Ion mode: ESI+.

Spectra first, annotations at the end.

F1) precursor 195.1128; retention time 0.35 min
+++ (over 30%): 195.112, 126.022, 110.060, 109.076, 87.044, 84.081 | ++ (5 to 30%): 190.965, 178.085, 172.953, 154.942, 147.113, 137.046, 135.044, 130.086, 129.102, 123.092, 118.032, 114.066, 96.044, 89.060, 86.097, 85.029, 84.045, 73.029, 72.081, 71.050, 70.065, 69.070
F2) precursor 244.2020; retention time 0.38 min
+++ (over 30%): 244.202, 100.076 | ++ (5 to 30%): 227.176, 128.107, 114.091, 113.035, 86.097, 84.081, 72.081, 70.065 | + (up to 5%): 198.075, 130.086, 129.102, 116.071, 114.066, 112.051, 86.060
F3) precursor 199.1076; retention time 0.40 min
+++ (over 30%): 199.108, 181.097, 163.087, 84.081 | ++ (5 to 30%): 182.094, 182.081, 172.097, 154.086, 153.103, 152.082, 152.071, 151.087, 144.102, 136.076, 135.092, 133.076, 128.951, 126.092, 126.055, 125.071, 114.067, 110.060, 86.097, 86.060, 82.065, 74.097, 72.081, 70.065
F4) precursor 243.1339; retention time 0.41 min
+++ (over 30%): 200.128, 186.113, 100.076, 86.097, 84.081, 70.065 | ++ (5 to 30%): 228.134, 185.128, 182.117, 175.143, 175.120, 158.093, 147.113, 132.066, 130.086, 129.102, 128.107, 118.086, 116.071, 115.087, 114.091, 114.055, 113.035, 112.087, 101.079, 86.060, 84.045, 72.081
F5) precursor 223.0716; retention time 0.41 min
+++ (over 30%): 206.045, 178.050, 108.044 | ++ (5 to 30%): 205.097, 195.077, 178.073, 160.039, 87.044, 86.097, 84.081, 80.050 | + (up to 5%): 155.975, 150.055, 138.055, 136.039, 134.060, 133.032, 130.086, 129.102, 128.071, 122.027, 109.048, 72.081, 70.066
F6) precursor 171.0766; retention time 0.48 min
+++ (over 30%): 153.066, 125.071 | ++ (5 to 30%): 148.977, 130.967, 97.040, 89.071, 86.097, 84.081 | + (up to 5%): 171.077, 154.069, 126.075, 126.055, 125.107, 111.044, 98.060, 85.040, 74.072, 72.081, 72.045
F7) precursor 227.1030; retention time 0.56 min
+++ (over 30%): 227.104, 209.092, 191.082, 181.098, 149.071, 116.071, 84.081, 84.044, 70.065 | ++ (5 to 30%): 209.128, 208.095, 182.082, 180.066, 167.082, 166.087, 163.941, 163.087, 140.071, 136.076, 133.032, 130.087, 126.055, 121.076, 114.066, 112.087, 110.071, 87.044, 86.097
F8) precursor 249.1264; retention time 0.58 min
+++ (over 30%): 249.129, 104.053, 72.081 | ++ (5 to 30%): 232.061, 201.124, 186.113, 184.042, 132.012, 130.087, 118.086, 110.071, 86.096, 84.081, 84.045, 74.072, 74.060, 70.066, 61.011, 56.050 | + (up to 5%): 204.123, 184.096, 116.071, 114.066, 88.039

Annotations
F1 (195.1128): The ion is C10H15N2O2+.
Structure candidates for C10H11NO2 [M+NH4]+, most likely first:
  MDAI, NC1Cc2cc3c(cc2C1)OCO3 (10%)
  other (90%)
Fragment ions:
  195.112 = C10H15N2O2+ (precursor)
  135.044 = C8H7O2+
  130.086 = C6H12NO2+
  129.102 = C6H13N2O+
  123.092 = C7H11N2+
  110.060 = C6H8NO+
  109.076 = C6H9N2+
  96.044 = C5H6NO+
  87.044 = C4H7O2+
  86.097 = C5H12N+
  85.029 = C4H5O2+
  84.081 = C5H10N+
  84.045 = C4H6NO+
  73.029 = C3H5O2+
  72.081 = C4H10N+
  71.050 = C4H7O+
  70.065 = C4H8N+
  69.070 = C5H9+
F2 (244.2020): Likely formula C12H25N3O2 ([M+H]+, ion C12H26N3O2+).
Structure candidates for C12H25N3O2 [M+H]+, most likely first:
  CCC(=O)NCCCCNCCCNC(C)=O (in silico) (6%)
  CC(=O)NCCCCCNCCCNC(C)=O (in silico) (6%)
  other (88%)
Fragment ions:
  244.202 = C12H26N3O2+ (precursor)
  227.176 = C12H23N2O2+
  129.102 = C6H13N2O+
  128.107 = C7H14NO+
  116.071 = C5H10NO2+
  114.091 = C6H12NO+
  113.035 = C4H5N2O2+
  112.051 = C4H6N3O+
  100.076 = C5H10NO+
  86.097 = C5H12N+
  84.081 = C5H10N+
  72.081 = C4H10N+
  70.065 = C4H8N+
F3 (199.1076): The ion is C9H15N2O3+.
Fragment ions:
  199.108 = C9H15N2O3+ (precursor)
  182.081 = C9H12NO3+
  181.097 = C9H13N2O2+
  172.097 = C8H14NO3+
  163.087 = C9H11N2O+
  154.086 = C8H12NO2+
  153.103 = C8H13N2O+
  152.071 = C8H10NO2+
  151.087 = C8H11N2O+
  144.102 = C7H14NO2+
  136.076 = C8H10NO+
  135.092 = C8H11N2+
  133.076 = C8H9N2+
  126.092 = C7H12NO+
  126.055 = C6H8NO2+
  125.071 = C6H9N2O+
  110.060 = C6H8NO+
  86.097 = C5H12N+
  86.060 = C4H8NO+
  84.081 = C5H10N+
  82.065 = C5H8N+
  74.097 = C4H12N+
  72.081 = C4H10N+
  70.065 = C4H8N+
F4 (243.1339): Likely formula C11H18N2O4 ([M+H]+, ion C11H19N2O4+). Likely class: Carboxylic acids and derivatives.
Fragment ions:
  200.128 = C10H18NO3+
  186.113 = C9H16NO3+
  185.128 = C9H17N2O2+
  182.117 = C10H16NO2+
  147.113 = C6H15N2O2+
  132.066 = C5H10NO3+
  130.086 = C6H12NO2+
  129.102 = C6H13N2O+
  128.107 = C7H14NO+
  118.086 = C5H12NO2+
  116.071 = C5H10NO2+
  115.087 = C5H11N2O+
  114.091 = C6H12NO+
  114.055 = C5H8NO2+
  113.035 = C4H5N2O2+
  100.076 = C5H10NO+
  86.097 = C5H12N+
  86.060 = C4H8NO+
  84.081 = C5H10N+
  84.045 = C4H6NO+
  72.081 = C4H10N+
  70.065 = C4H8N+
F5 (223.0716): Likely formula C10H10N2O4 ([M+H]+, ion C10H11N2O4+).
Fragment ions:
  206.045 = C10H8NO4+
  195.077 = C9H11N2O3+
  178.050 = C9H8NO3+
  160.039 = C9H6NO2+
  138.055 = C7H8NO2+
  136.039 = C7H6NO2+
  108.044 = C6H6NO+
  87.044 = C4H7O2+
  80.050 = C5H6N+
  70.066 = C4H8N+
F6 (171.0766): Likely formula C7H10N2O3 ([M+H]+, ion C7H11N2O3+).
Structure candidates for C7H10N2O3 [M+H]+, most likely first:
  4-(2-oxo-1H-imidazol-3-yl)butanoic acid, O=C(O)CCCn1cc[nH]c1=O (22%)
  other (78%)
Fragment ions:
  171.077 = C7H11N2O3+ (precursor)
  153.066 = C7H9N2O2+
  125.071 = C6H9N2O+
  97.040 = C4H5N2O+
  89.071 = C3H9N2O+
  84.081 = C5H10N+
  72.081 = C4H10N+
  72.045 = C3H6NO+
F7 (227.1030): Likely formula C10H14N2O4 ([M+H]+, ion C10H15N2O4+).
Fragment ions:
  227.104 = C10H15N2O4+ (precursor)
  209.092 = C10H13N2O3+
  191.082 = C10H11N2O2+
  182.082 = C9H12NO3+
  181.098 = C9H13N2O2+
  180.066 = C9H10NO3+
  167.082 = C8H11N2O2+
  166.087 = C9H12NO2+
  163.087 = C9H11N2O+
  149.071 = C8H9N2O+
  140.071 = C7H10NO2+
  136.076 = C8H10NO+
  130.087 = C6H12NO2+
  126.055 = C6H8NO2+
  121.076 = C7H9N2+
  116.071 = C5H10NO2+
  87.044 = C4H7O2+
  86.097 = C5H12N+
  84.081 = C5H10N+
  84.044 = C4H6NO+
  70.065 = C4H8N+
F8 (249.1264): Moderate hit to met-val, CSCCC(N)C(=O)NC(C(=O)O)C(C)C; C10H20N2O3S as [M+H]+. The formula is firmer than the structure. Compound class: Carboxylic acids and derivatives.
Fragment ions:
  249.129 = C10H21N2O3S+ (precursor)
  201.124 = C9H17N2O3+
  184.096 = C9H14NO3+
  118.086 = C5H12NO2+
  116.071 = C5H10NO2+
  104.053 = C4H10NS+
  86.096 = C5H12N+
  84.081 = C5H10N+
  84.045 = C4H6NO+
  74.060 = C3H8NO+
  72.081 = C4H10N+
  70.066 = C4H8N+
  61.011 = C2H5S+
  56.050 = C3H6N+
